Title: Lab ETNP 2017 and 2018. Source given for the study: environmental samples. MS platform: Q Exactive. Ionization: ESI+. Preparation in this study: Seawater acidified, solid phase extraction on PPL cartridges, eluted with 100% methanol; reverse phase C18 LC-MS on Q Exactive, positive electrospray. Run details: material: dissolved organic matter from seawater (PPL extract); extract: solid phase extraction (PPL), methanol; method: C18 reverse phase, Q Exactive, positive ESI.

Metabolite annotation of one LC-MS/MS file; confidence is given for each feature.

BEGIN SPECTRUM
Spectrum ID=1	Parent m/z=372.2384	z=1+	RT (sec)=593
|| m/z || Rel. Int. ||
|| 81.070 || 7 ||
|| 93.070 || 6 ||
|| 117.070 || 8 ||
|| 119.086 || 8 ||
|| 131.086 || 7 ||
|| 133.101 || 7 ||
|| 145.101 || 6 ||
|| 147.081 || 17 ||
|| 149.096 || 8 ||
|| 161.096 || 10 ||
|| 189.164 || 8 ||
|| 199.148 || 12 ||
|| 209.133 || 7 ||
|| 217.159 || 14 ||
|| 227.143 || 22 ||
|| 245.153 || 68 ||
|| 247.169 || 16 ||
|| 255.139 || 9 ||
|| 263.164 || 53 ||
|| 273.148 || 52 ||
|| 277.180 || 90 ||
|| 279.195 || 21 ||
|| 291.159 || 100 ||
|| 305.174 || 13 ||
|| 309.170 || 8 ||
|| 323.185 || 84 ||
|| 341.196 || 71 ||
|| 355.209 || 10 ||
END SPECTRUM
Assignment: Ion formula C19H34NO6+; adduct and structure open.
Fragment ions: 81.070: C6H9+ | 93.070: C7H9+ | 117.070: C9H9+ | 119.086: C9H11+ | 131.086: C10H11+ | 133.101: C10H13+ | 145.101: C11H13+ | 147.081: C10H11O+ | 149.096: C10H13O+ | 161.096: C11H13O+ | 189.164: C14H21+ (C5H13NO6 lost) | 199.148: C15H19+ (C4H15NO6 lost) | 209.133: C16H17+ (C3H17NO6 lost) | 227.143: C16H19O+ (C3H15NO5 lost) | 245.153: C16H21O2+ (C3H13NO4 lost) | 247.169: C16H23O2+ (C3H11NO4 lost) | 255.139: C17H19O2+ (C2H15NO4 lost) | 263.164: C16H23O3+ (C3H11NO3 lost) | 273.148: C17H21O3+ (C2H13NO3 lost) | 277.180: C17H25O3+ (C2H9NO3 lost) | 279.195: C17H27O3+ (C2H7NO3 lost) | 291.159: C17H23O4+ (C2H11NO2 lost) | 305.174: C18H25O4+ (CH9NO2 lost) | 309.170: C17H25O5+ (C2H9NO lost) | 323.185: C18H27O5+ (CH7NO lost) | 341.196: C18H29O6+ (CH5N lost)

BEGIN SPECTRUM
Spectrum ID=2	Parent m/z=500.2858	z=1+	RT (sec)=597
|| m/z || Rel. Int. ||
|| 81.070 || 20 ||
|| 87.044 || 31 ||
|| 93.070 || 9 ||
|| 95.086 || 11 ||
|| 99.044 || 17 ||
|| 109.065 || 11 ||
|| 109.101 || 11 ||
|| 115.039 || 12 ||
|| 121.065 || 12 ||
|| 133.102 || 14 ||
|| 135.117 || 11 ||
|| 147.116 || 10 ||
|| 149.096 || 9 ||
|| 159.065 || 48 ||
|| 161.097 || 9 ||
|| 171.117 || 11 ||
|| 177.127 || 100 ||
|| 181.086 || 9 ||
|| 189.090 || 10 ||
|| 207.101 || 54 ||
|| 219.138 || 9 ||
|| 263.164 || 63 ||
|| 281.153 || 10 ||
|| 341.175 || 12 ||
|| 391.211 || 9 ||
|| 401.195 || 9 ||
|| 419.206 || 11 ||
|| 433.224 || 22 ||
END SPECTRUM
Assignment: C25H42NO9+; most likely C25H38O9 as [M+NH4]+. No structure assigned.
Fragment ions: 81.070: C6H9+ | 87.044: C4H7O2+ | 93.070: C7H9+ | 95.086: C7H11+ | 99.044: C5H7O2+ | 109.065: C7H9O+ | 109.101: C8H13+ | 115.039: C5H7O3+ | 121.065: C8H9O+ | 133.102: C10H13+ | 135.117: C10H15+ | 147.116: C11H15+ | 149.096: C10H13O+ | 159.065: C7H11O4+ | 161.097: C11H13O+ | 171.117: C13H15+ | 177.127: C12H17O+ | 181.086: C10H13O3+ | 189.090: C12H13O2+ | 207.101: C12H15O3+ | 219.138: C14H19O2+ | 263.164: C16H23O3+ | 391.211: C22H31O6+ (C3H11NO3 lost) | 401.195: C23H29O6+ (C2H13NO3 lost) | 419.206: C23H31O7+ (C2H11NO2 lost) | 433.224: C24H33O7+ (CH9NO2 lost)

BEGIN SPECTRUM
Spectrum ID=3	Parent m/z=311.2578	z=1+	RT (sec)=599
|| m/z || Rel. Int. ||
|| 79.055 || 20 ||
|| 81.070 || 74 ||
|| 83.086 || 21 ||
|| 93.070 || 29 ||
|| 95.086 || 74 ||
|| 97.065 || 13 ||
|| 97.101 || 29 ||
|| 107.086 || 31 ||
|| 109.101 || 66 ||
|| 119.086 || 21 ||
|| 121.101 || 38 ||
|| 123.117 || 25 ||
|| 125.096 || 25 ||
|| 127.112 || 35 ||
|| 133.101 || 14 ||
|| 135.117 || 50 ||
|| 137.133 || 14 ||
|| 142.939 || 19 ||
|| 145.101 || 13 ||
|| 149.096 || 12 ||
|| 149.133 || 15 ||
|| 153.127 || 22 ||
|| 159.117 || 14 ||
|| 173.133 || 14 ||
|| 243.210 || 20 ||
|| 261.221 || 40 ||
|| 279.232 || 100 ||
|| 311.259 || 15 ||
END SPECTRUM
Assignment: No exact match. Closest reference: 8-hydroxy-8-(3-octyloxiran-2-yl)octanoic acid, CCCCCCCCC1OC1C(O)CCCCCCC(=O)O ([M+H-H2O]+ 297.2424), shifted by +14.0157 (+CH2). Ion formula C19H35O3+. The link is tentative.
Fragment ions: 79.055: C6H7+ | 81.070: C6H9+ | 83.086: C6H11+ | 93.070: C7H9+ | 95.086: C7H11+ | 97.065: C6H9O+ | 97.101: C7H13+ | 107.086: C8H11+ | 109.101: C8H13+ | 119.086: C9H11+ (C10H24O3 lost) | 121.101: C9H13+ (C10H22O3 lost) | 123.117: C9H15+ (C10H20O3 lost) | 125.096: C8H13O+ (C11H22O2 lost) | 133.101: C10H13+ (C9H22O3 lost) | 135.117: C10H15+ (C9H20O3 lost) | 137.133: C10H17+ (C9H18O3 lost) | 145.101: C11H13+ (C8H22O3 lost) | 149.096: C10H13O+ (C9H22O2 lost) | 149.133: C11H17+ (C8H18O3 lost) | 159.117: C12H15+ (C7H20O3 lost) | 243.210: C18H27+ (CH8O3 lost) | 261.221: C18H29O+ (CH6O2 lost) | 279.232: C18H31O2+ (CH4O lost) | 311.259: precursor

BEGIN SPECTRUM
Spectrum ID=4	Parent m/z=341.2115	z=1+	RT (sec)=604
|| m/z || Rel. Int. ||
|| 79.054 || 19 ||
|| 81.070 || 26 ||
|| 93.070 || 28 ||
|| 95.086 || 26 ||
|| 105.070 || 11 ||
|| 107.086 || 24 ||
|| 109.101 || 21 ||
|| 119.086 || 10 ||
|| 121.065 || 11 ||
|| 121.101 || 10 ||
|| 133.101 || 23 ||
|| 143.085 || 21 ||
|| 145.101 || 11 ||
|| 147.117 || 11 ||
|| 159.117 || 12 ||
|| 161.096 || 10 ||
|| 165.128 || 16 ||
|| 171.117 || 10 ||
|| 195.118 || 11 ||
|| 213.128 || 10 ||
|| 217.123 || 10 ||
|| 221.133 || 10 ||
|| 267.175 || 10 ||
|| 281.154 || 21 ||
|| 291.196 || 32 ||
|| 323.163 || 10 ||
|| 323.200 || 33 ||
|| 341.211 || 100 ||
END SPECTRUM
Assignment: Ion formula C22H29O3+; adduct and structure open.
Fragment ions: 79.054: C6H7+ | 81.070: C6H9+ | 93.070: C7H9+ | 95.086: C7H11+ | 105.070: C8H9+ | 107.086: C8H11+ | 109.101: C8H13+ | 119.086: C9H11+ | 121.065: C8H9O+ | 121.101: C9H13+ | 133.101: C10H13+ | 143.085: C11H11+ (C11H18O3 lost) | 145.101: C11H13+ (C11H16O3 lost) | 147.117: C11H15+ (C11H14O3 lost) | 159.117: C12H15+ (C10H14O3 lost) | 161.096: C11H13O+ (C11H16O2 lost) | 165.128: C11H17O+ (C11H12O2 lost) | 171.117: C13H15+ (C9H14O3 lost) | 195.118: C15H15+ (C7H14O3 lost) | 213.128: C15H17O+ (C7H12O2 lost) | 217.123: C14H17O2+ (C8H12O lost) | 221.133: C17H17+ (C5H12O3 lost) | 267.175: C19H23O+ (C3H6O2 lost) | 281.154: C19H21O2+ (C3H8O lost) | 291.196: C18H27O3+ (C4H2 lost) | 323.200: C22H27O2+ (H2O lost) | 341.211: precursor

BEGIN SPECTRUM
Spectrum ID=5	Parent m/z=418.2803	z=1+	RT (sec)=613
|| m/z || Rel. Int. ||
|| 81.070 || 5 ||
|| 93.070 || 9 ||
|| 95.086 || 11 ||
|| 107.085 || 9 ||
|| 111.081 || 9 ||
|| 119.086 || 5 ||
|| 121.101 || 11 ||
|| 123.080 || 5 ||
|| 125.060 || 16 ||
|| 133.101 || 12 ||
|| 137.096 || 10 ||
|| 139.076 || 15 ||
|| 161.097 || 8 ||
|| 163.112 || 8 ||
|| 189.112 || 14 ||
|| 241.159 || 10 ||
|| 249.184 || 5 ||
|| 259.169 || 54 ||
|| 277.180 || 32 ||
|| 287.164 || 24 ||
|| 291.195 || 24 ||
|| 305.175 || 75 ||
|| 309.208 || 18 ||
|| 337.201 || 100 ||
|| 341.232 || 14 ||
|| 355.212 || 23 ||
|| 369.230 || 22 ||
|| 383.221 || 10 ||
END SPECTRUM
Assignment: C21H40NO7+; most likely C21H36O7 as [M+NH4]+. No structure assigned.
Fragment ions: 81.070: C6H9+ | 93.070: C7H9+ | 95.086: C7H11+ | 107.085: C8H11+ | 111.081: C7H11O+ | 119.086: C9H11+ | 121.101: C9H13+ | 123.080: C8H11O+ | 125.060: C7H9O2+ | 133.101: C10H13+ | 137.096: C9H13O+ | 139.076: C8H11O2+ | 161.097: C11H13O+ | 163.112: C11H15O+ | 189.112: C9H17O4+ | 287.164: C18H23O3+ (C3H17NO4 lost) | 291.195: C18H27O3+ (C3H13NO4 lost) | 305.175: C18H25O4+ (C3H15NO3 lost) | 337.201: C19H29O5+ (C2H11NO2 lost) | 341.232: C19H33O5+ (C2H7NO2 lost) | 355.212: C19H31O6+ (C2H9NO lost)

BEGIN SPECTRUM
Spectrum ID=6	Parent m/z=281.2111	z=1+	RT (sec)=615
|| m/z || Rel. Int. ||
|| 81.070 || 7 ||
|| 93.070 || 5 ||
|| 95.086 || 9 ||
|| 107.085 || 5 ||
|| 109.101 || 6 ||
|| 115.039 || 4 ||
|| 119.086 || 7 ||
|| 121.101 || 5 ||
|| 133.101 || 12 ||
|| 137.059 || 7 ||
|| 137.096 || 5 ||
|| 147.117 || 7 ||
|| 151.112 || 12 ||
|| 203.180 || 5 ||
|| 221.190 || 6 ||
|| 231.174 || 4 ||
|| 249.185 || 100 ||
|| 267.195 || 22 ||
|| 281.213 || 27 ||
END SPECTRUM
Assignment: Level 3: related to the [M+H]+ ion of Methyl jasmonate, CCC=CCC1C(=O)CCC1CC(=O)OC, with +C4H8 (+56.0626 Da). Ion C17H29O3+, neutral C17H28O3. The scaffold is a hypothesis.
Fragment ions: 81.070: C6H9+ | 93.070: C7H9+ (C10H20O3 lost) | 95.086: C7H11+ (C10H18O3 lost) | 107.085: C8H11+ (C9H18O3 lost) | 109.101: C8H13+ (C9H16O3 lost) | 119.086: C9H11+ (C8H18O3 lost) | 121.101: C9H13+ (C8H16O3 lost) | 133.101: C10H13+ (C7H16O3 lost) | 137.059: C8H9O2+ (C9H20O lost) | 147.117: C11H15+ (C6H14O3 lost) | 151.112: C10H15O+ (C7H14O2 lost) | 203.180: C15H23+ (C2H6O3 lost) | 221.190: C15H25O+ (C2H4O2 lost) | 231.174: C16H23O+ (CH6O2 lost) | 249.185: C16H25O2+ (CH4O lost) | 281.213: precursor

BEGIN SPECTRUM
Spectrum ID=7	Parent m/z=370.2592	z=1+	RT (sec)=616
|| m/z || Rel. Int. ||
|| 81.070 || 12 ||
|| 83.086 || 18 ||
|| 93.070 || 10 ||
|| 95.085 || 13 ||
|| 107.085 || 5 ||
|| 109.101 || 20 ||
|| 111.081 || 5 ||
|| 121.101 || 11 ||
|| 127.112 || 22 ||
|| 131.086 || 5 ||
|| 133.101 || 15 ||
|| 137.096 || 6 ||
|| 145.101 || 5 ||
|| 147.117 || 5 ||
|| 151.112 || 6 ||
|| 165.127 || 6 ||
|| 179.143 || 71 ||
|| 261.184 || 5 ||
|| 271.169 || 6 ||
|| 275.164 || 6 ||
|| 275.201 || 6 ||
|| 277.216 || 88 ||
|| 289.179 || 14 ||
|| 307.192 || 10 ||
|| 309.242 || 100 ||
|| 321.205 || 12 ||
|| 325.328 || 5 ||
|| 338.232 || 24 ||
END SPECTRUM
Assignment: Ion formula C20H36NO5+; adduct and structure open.
Fragment ions: 81.070: C6H9+ | 83.086: C6H11+ | 93.070: C7H9+ | 95.085: C7H11+ | 107.085: C8H11+ | 109.101: C8H13+ | 111.081: C7H11O+ | 121.101: C9H13+ | 127.112: C8H15O+ | 131.086: C10H11+ | 133.101: C10H13+ | 137.096: C9H13O+ | 145.101: C11H13+ | 147.117: C11H15+ | 151.112: C10H15O+ | 165.127: C11H17O+ | 179.143: C12H19O+ (C8H17NO4 lost) | 261.184: C17H25O2+ (C3H11NO3 lost) | 271.169: C18H23O2+ (C2H13NO3 lost) | 275.164: C17H23O3+ (C3H13NO2 lost) | 275.201: C18H27O2+ (C2H9NO3 lost) | 277.216: C18H29O2+ (C2H7NO3 lost) | 289.179: C18H25O3+ (C2H11NO2 lost) | 307.192: C18H27O4+ (C2H9NO lost) | 309.242: C19H33O3+ (CH3NO2 lost) | 321.205: C19H29O4+ (CH7NO lost) | 338.232: C19H32NO4+ (CH4O lost)

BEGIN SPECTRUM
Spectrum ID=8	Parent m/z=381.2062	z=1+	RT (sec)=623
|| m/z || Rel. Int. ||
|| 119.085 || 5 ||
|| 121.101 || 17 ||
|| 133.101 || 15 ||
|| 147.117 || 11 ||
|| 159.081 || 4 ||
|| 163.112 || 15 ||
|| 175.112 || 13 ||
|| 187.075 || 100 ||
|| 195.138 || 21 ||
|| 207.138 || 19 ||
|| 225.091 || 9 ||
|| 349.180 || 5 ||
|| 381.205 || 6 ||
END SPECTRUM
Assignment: Ion formula C24H29O4+; adduct and structure open.
Fragment ions: 119.085: C9H11+ | 121.101: C9H13+ | 133.101: C10H13+ | 147.117: C11H15+ | 159.081: C11H11O+ | 163.112: C11H15O+ | 175.112: C12H15O+ | 187.075: C12H11O2+ (C12H18O2 lost) | 195.138: C12H19O2+ (C12H10O2 lost) | 207.138: C13H19O2+ (C11H10O2 lost) | 225.091: C15H13O2+ (C9H16O2 lost) | 349.180: C23H25O3+ (CH4O lost) | 381.205: precursor

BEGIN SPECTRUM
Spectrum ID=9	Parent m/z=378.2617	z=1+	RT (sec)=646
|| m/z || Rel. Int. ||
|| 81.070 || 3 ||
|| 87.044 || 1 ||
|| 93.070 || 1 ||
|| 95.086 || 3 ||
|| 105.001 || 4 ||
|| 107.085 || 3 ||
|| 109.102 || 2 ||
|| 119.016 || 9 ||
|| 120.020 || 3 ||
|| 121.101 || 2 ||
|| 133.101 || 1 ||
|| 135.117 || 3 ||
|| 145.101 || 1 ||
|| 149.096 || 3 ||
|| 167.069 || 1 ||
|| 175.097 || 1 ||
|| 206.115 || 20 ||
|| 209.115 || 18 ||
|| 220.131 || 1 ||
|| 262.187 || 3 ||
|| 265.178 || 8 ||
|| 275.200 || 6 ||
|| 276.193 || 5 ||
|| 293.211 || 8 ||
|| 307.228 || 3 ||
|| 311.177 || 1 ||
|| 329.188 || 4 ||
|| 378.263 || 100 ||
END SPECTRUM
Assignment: Ion formula C20H37NNaO4+; adduct and structure open. This ion alone may not settle the call.
Fragment ions: 81.070: C6H9+ | 87.044: C4H7O2+ | 93.070: C7H9+ | 95.086: C7H11+ | 107.085: C8H11+ | 109.102: C8H13+ | 121.101: C9H13+ | 133.101: C10H13+ | 135.117: C10H15+ | 145.101: C11H13+ | 149.096: C10H13O+ | 167.069: C7H12NaO3+ | 175.097: C8H15O4+ | 206.115: C10H17NNaO2+ (C10H20O2 lost) | 209.115: C10H18NaO3+ (C10H19NO lost) | 220.131: C11H19NNaO2+ (C9H18O2 lost) | 265.178: C14H26NaO3+ (C6H11NO lost) | 275.200: C18H27O2+ (C2H10NNaO2 lost) | 276.193: C15H27NNaO2+ (C5H10O2 lost) | 293.211: C18H29O3+ (C2H8NNaO lost) | 307.228: C19H31O3+ (CH6NNaO lost) | 378.263: precursor

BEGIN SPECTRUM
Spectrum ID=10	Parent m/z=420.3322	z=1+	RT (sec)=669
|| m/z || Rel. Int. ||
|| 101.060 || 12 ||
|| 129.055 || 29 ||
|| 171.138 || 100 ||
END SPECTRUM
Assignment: C22H46NO6+; most likely C22H42O6 as [M+NH4]+. No structure assigned.
Fragment ions: 101.060: C5H9O2+ | 129.055: C6H9O3+ | 171.138: C10H19O2+

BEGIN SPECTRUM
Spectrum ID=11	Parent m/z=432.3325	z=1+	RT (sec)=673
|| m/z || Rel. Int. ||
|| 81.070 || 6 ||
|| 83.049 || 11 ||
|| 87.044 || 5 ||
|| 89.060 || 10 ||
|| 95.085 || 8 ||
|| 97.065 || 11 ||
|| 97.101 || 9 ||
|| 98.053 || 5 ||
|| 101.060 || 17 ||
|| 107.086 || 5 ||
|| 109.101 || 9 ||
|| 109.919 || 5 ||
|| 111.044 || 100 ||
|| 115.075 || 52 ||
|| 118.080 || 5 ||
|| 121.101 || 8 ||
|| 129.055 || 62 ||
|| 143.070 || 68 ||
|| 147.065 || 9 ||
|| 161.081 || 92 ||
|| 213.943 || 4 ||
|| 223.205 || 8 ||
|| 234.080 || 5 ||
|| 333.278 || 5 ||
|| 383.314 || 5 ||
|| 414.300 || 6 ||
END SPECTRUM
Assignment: C23H46NO6+; most likely C23H42O6 as [M+NH4]+. No structure assigned. Class: Fatty Acyls.
Fragment ions: 81.070: C6H9+ | 83.049: C5H7O+ | 87.044: C4H7O2+ | 95.085: C7H11+ | 97.065: C6H9O+ | 97.101: C7H13+ | 101.060: C5H9O2+ | 107.086: C8H11+ | 109.101: C8H13+ | 111.044: C6H7O2+ | 115.075: C6H11O2+ | 121.101: C9H13+ | 129.055: C6H9O3+ | 143.070: C7H11O3+ | 147.065: C6H11O4+ | 161.081: C7H13O4+ | 223.205: C15H27O+ | 333.278: C22H37O2+ (CH9NO4 lost)

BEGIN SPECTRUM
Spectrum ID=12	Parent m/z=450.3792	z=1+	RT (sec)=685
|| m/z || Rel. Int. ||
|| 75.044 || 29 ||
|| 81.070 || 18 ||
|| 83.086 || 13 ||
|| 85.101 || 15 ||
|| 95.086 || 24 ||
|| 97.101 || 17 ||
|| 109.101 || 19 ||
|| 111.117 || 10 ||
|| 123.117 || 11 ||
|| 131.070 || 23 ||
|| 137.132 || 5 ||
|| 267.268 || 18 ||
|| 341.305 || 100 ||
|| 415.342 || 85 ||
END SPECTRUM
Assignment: C24H52NO6+; most likely C24H48O6 as [M+NH4]+. No structure assigned. Class: Glycerolipids.
Fragment ions: 75.044: C3H7O2+ | 81.070: C6H9+ | 83.086: C6H11+ | 85.101: C6H13+ | 95.086: C7H11+ | 97.101: C7H13+ | 109.101: C8H13+ | 111.117: C8H15+ | 123.117: C9H15+ | 131.070: C6H11O3+ | 137.132: C10H17+ | 341.305: C21H41O3+ (C3H11NO3 lost) | 415.342: C24H47O5+ (H2O + NH3 lost)
Possible structures for C24H48O6 [M+NH4]+ (probability): 49% 3-(2,3-Dihydroxypropoxy)-2-hydroxypropyl stearate, CCCCCCCCCCCCCCCCCC(=O)OCC(O)COCC(O)CO | 9% CCCCCCCCCCCCCCCCCC(=O)OC(CO)COCC(O)CO | 7% CC(C)CCCCCCCCCCCCCCC(=O)OCC(O)COCC(O)CO | 4% [2-(2,3-dihydroxypropoxy)-3-hydroxypropyl] octadecanoate, CCCCCCCCCCCCCCCCCC(=O)OCC(CO)OCC(O)CO | 31% other

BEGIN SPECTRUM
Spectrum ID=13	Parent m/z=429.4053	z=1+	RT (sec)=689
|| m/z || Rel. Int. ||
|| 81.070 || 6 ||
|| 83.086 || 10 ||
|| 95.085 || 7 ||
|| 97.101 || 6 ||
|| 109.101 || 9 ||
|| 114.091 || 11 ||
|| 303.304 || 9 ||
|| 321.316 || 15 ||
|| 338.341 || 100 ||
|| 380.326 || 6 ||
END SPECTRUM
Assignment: Ion formula C25H53N2O3+; adduct and structure open.
Fragment ions: 81.070: C6H9+ | 83.086: C6H11+ | 95.085: C7H11+ | 97.101: C7H13+ | 109.101: C8H13+ | 114.091: C6H12NO+ | 303.304: C22H39+ (C3H14N2O3 lost) | 321.316: C22H41O+ (C3H12N2O2 lost) | 338.341: C22H44NO+ (C3H9NO2 lost)

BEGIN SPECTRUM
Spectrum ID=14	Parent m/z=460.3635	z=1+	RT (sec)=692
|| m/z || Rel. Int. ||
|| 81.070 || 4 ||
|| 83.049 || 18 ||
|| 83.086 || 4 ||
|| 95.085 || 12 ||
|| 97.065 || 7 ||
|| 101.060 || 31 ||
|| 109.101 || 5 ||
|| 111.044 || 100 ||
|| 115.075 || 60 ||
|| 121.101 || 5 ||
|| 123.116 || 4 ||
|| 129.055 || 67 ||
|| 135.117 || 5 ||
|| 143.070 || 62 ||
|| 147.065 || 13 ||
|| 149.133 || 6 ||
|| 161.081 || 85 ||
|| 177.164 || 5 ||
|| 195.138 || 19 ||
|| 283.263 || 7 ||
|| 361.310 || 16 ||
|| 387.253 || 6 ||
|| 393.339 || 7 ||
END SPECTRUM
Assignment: C25H50NO6+; most likely C25H46O6 as [M+NH4]+. No structure assigned. Class: Fatty Acyls.
Fragment ions: 81.070: C6H9+ | 83.049: C5H7O+ | 83.086: C6H11+ | 95.085: C7H11+ | 97.065: C6H9O+ | 101.060: C5H9O2+ | 109.101: C8H13+ | 111.044: C6H7O2+ | 115.075: C6H11O2+ | 121.101: C9H13+ | 123.116: C9H15+ | 129.055: C6H9O3+ | 135.117: C10H15+ | 143.070: C7H11O3+ | 147.065: C6H11O4+ | 149.133: C11H17+ | 161.081: C7H13O4+ | 177.164: C13H21+ | 195.138: C12H19O2+ | 283.263: C18H35O2+ (C7H15NO4 lost) | 361.310: C24H41O2+ (CH9NO4 lost)
